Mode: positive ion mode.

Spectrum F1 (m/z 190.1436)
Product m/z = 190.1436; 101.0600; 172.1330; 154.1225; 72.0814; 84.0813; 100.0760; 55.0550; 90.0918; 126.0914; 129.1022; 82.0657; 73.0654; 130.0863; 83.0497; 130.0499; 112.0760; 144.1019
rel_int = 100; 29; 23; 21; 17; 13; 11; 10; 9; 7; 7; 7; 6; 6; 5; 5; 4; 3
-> Ion C9H20NO3+, likely [M+H]+ of C9H19NO3; structure open. It comes off at 0.4 min.
Chance of each structure for C9H19NO3 [M+H]+: CC(O)C(C)NCCCCC(=O)O (in silico): 0.08 | 5-(4-hydroxybutylamino)pentanoic acid, O=C(O)CCCCNCCCCO: 0.07 | none of these: 0.85
Peak assignments: 55.0550: C4H7+ (C5H13NO3 lost) | 72.0814: C4H10N+ (C5H10O3 lost) | 73.0654: C4H9O+ (C5H11NO2 lost) | 82.0657: C5H8N+ (C4H12O3 lost) | 83.0497: C5H7O+ (C4H13NO2 lost) | 84.0813: C5H10N+ (C4H10O3 lost) | 90.0918: C4H12NO+ (C5H8O2 lost) | 100.0760: C5H10NO+ (C4H10O2 lost) | 101.0600: C5H9O2+ (C4H11NO lost) | 112.0760: C6H10NO+ (C3H10O2 lost) | 126.0914: C7H12NO+ (C2H8O2 lost) | 130.0863: C6H12NO2+ (C3H8O lost) | 144.1019: C7H14NO2+ (C2H6O lost) | 154.1225: C9H16NO+ (2 H2O lost) | 172.1330: C9H18NO2+ (H2O lost) | 190.1436: C9H20NO3+ precursor

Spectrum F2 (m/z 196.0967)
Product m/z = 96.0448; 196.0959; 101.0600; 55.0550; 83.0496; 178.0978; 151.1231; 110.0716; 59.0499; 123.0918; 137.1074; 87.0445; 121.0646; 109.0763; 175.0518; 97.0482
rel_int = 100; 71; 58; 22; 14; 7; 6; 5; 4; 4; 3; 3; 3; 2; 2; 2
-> Composition C10H14NO3+; not identified further. It comes off at 0.4 min.
Chance of each structure for C10H13NO3 [M+H]+: 5-(4-oxo-1-pyridinyl)pentanoic acid, O=C(O)CCCCn1ccc(=O)cc1: 0.14 | O=C([O-])CCCC[n+]1cccc(O)c1 (in silico): 0.03 | none of these: 0.83
Peak assignments: 55.0550: C4H7+ (C6H7NO3 lost) | 59.0499: C3H7O+ (C7H7NO2 lost) | 83.0496: C5H7O+ (C5H7NO2 lost) | 96.0448: C5H6NO+ (C5H8O2 lost) | 101.0600: C5H9O2+ (C5H5NO lost) | 196.0959: C10H14NO3+ precursor

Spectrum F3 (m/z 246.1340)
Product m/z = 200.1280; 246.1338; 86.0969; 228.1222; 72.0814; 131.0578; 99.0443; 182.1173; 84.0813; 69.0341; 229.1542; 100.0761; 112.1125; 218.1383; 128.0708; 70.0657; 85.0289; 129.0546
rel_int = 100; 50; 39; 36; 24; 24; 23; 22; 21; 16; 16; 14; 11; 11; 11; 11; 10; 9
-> Composition C11H20NO5+; not identified further. Class: Carboxylic acids and derivatives. It comes off at 0.4 min.
Peak assignments: 69.0341: C4H5O+ (C7H15NO4 lost) | 70.0657: C4H8N+ (C7H12O5 lost) | 72.0814: C4H10N+ (C7H10O5 lost) | 84.0813: C5H10N+ (C6H10O5 lost) | 85.0289: C4H5O2+ (C7H15NO3 lost) | 86.0969: C5H12N+ (C6H8O5 lost) | 99.0443: C5H7O2+ (C6H13NO3 lost) | 100.0761: C5H10NO+ (C6H10O4 lost) | 112.1125: C7H14N+ (C4H6O5 lost) | 128.0708: C6H10NO2+ (C5H10O3 lost) | 129.0546: C6H9O3+ (C5H11NO2 lost) | 182.1173: C10H16NO2+ (CH2O2 + H2O lost) | 200.1280: C10H18NO3+ (CH2O2 lost) | 218.1383: C10H20NO4+ (CO lost) | 246.1338: C11H20NO5+ precursor

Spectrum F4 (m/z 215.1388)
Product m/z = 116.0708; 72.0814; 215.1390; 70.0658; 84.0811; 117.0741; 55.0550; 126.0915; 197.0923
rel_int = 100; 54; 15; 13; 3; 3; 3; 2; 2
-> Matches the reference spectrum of Valylproline. Formula C10H18N2O3, ion [M+H]+, structure CC(C)C(N)C(=O)N1CCCC1C(=O)O. Stereochemistry is not determined. Compound class: Organic acids and derivatives / Carboxylic acids and derivatives. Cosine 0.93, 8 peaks. It comes off at 0.4 min.
Peak assignments: 55.0550: C4H7+ (C6H12N2O3 lost) | 70.0658: C4H8N+ pyrrolinium (proline/pyrrolidine immonium) | 72.0814: C4H10N+ valine immonium | 84.0811: C5H10N+ (C5H9NO3 lost) | 116.0708: C5H10NO2+ (*N1CCCC1C(=O)O) | 215.1390: C10H19N2O3+ precursor

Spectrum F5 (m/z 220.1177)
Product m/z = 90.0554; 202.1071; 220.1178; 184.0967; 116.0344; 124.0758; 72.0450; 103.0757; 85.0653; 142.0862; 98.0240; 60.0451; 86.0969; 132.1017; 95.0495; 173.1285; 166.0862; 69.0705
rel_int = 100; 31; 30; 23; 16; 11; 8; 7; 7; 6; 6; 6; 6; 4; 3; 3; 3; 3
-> [M+H]+, C9H17NO5, OCC(C)(C)C(O)C(=O)NCCC(=O)O, pantothenic acid [level 2] Regioisomers cannot be ruled out by MS2. Class: Organic oxygen compounds / Organooxygen compounds. It comes off at 0.5 min.
Peak assignments: 69.0705: C5H9+ (C4H9NO5 lost) | 72.0450: C3H6NO+ (C6H12O4 lost) | 85.0653: C5H9O+ (C4H9NO4 lost) | 86.0969: C5H12N+ (C4H6O5 lost) | 90.0554: C3H8NO2+ (C6H10O3 lost) | 95.0495: C6H7O+ (C3H11NO4 lost) | 98.0240: C4H4NO2+ (C5H14O3 lost) | 103.0757: C5H11O2+ (*C(O)C(C)(C)CO) | 116.0344: C4H6NO3+ (*C(=O)NCCC(=O)O) | 124.0758: C7H10NO+ (C2H8O4 lost) | 142.0862: C7H12NO2+ (C2H6O3 lost) | 166.0862: C9H12NO2+ (3 H2O lost) | 184.0967: C9H14NO3+ (2 H2O lost) | 202.1071: C9H16NO4+ (H2O lost) | 220.1178: C9H18NO5+ precursor

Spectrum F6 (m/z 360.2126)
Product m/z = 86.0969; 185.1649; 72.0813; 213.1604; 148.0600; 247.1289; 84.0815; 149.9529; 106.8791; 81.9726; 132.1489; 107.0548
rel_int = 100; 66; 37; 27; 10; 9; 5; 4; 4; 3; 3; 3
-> Ion C16H30N3O6+, likely [M+H]+ of C16H29N3O6; structure open. Class: Polypeptides. It comes off at 0.6 min.
Chance of each structure for C16H29N3O6 [M+H]+: Ile-Val-Glu, CCC(C)C(N)C(=O)NC(C(=O)NC(CCC(=O)O)C(=O)O)C(C)C: 0.48 | Leu-Val-Glu, CC(C)CC(N)C(=O)NC(C(=O)NC(CCC(=O)O)C(=O)O)C(C)C: 0.06 | Val-Ile-Glu, CCC(C)C(NC(=O)C(N)C(C)C)C(=O)NC(CCC(=O)O)C(=O)O: 0.04 | none of these: 0.42
Peak assignments: 72.0813: C4H10N+ | 84.0815: C5H10N+ | 86.0969: C5H12N+ | 148.0600: C5H10NO4+ | 185.1649: C10H21N2O+ (C6H9NO5 lost) | 213.1604: C11H21N2O2+ (C5H9NO4 lost) | 247.1289: C10H19N2O5+ (C6H11NO lost)

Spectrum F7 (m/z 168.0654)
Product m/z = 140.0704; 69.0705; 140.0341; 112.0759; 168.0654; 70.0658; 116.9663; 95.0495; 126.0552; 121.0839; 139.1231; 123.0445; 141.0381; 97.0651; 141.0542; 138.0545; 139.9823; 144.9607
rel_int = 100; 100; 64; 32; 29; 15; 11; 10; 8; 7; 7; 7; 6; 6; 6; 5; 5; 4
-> Composition C8H10NO3+; not identified further. It comes off at 0.6 min.
Peak assignments: 69.0705: C5H9+ (C3HNO3 lost) | 70.0658: C4H8N+ (C4H2O3 lost) | 95.0495: C6H7O+ (C2H3NO2 lost) | 97.0651: C6H9O+ (C2HNO2 lost) | 112.0759: C6H10NO+ (C2O2 lost) | 123.0445: C7H7O2+ (CH3NO lost) | 126.0552: C6H8NO2+ (C2H2O lost) | 138.0545: C7H8NO2+ (CH2O lost) | 140.0341: C6H6NO3+ (C2H4 lost) | 140.0704: C7H10NO2+ (CO lost) | 141.0542: C7H9O3+ (HCN lost) | 168.0654: C8H10NO3+ precursor

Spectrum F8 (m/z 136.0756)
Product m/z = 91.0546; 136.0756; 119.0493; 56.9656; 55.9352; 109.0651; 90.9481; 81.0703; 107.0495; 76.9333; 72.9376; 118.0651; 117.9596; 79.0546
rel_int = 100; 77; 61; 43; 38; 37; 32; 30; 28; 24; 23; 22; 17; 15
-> Composition C8H10NO+; not identified further. It comes off at 0.6 min.
Peak assignments: 79.0546: C6H7+ (C2H3NO lost) | 81.0703: C6H9+ (C2HNO lost) | 91.0546: C7H7+ (CH3NO lost) | 107.0495: C7H7O+ (CH3N lost) | 109.0651: C7H9O+ (HCN lost) | 118.0651: C8H8N+ (H2O lost) | 119.0493: C8H7O+ (NH3 lost) | 136.0756: C8H10NO+ precursor

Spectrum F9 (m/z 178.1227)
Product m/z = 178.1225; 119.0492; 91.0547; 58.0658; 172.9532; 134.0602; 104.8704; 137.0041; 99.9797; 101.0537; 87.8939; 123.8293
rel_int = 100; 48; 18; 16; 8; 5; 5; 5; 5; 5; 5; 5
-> Composition C11H16NO+; not identified further. It comes off at 1.9 min.
Chance of each structure for C11H16NO [M]+: (3-formylphenyl)methyl-trimethylazanium, C[N+](C)(C)Cc1cccc(C=O)c1: 0.34 | (2-formylphenyl)methyl-trimethylazanium, C[N+](C)(C)Cc1ccccc1C=O: 0.27 | trimethyl(phenacyl)azanium, C[N+](C)(C)CC(=O)c1ccccc1: 0.16 | (4-formylphenyl)methyl-trimethylazanium, C[N+](C)(C)Cc1ccc(C=O)cc1: 0.04 | none of these: 0.19
Peak assignments: 58.0658: C3H8N+ (C8H8O lost) | 91.0547: C7H7+ (C4H9NO lost) | 119.0492: C8H7O+ (C3H9N lost) | 134.0602: C8H8NO+ (C3H8 lost) | 178.1225: C11H16NO+ precursor

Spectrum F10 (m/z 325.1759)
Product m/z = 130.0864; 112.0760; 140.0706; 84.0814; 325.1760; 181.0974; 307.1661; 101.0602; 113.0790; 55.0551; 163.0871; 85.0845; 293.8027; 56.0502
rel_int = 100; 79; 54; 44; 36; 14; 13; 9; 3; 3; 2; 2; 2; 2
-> Best ion formula, uncertain: C16H25N2O5+. It comes off at 2.4 min.
Peak assignments: 84.0814: C5H10N+ | 101.0602: C5H9O2+ | 112.0760: C6H10NO+ | 130.0864: C6H12NO2+ (C10H13NO3 lost) | 140.0706: C7H10NO2+ (C9H15NO3 lost) | 181.0974: C9H13N2O2+ (C7H12O3 lost) | 307.1661: C16H23N2O4+ (H2O lost) | 325.1760: C16H25N2O5+ precursor

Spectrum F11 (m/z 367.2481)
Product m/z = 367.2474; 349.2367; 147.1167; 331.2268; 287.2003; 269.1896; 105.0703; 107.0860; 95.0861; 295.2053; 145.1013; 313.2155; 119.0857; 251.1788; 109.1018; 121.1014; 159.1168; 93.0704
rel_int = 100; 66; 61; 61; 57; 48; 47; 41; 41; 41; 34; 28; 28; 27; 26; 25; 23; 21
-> Ion C21H35O5+, likely [M+H]+ of C21H34O5; structure open. It comes off at 2.4 min.
Chance of each structure for C21H34O5 [M+H]+: Cortolone, CC12CCC(O)CC1CCC1C2C(=O)CC2(C)C1CCC2(O)C(O)CO: 0.17 | CC(O)C1(O)CCC2C3CCC4CC(O)CC(O)C4(C)C3C(=O)CC21C (in silico): 0.04 | none of these: 0.79
Peak assignments: 93.0704: C7H9+ | 95.0861: C7H11+ | 105.0703: C8H9+ | 107.0860: C8H11+ | 109.1018: C8H13+ | 119.0857: C9H11+ | 121.1014: C9H13+ | 145.1013: C11H13+ | 147.1167: C11H15+ | 159.1168: C12H15+ | 251.1788: C19H23+ (C2H12O5 lost) | 269.1896: C19H25O+ (C2H10O4 lost) | 287.2003: C19H27O2+ (C2H8O3 lost) | 295.2053: C21H27O+ (H8O4 lost) | 313.2155: C21H29O2+ (3 H2O lost) | 331.2268: C21H31O3+ (2 H2O lost) | 349.2367: C21H33O4+ (H2O lost) | 367.2474: C21H35O5+ precursor

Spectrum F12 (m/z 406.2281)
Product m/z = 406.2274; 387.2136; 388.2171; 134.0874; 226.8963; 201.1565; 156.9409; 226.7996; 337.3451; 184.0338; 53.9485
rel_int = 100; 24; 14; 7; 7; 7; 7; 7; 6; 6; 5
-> Unknown. It comes off at 2.5 min.

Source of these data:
Source: Rattus norvegicus
MS platform: Q Exactive
Sample: time: time point 3; extract: methanol-water methanol-water (1:1); treatment: prebiotic diet (GOS and polydextrose); method: C18 reverse phase, positive mode, Q Exactive; latitude and longitude as deposited: 42.06 N, 87.67 W; strain: Sprague Dawley; sleep: sleep deprivation; material: feces
Title: ONR Primary - Stool and Plasma
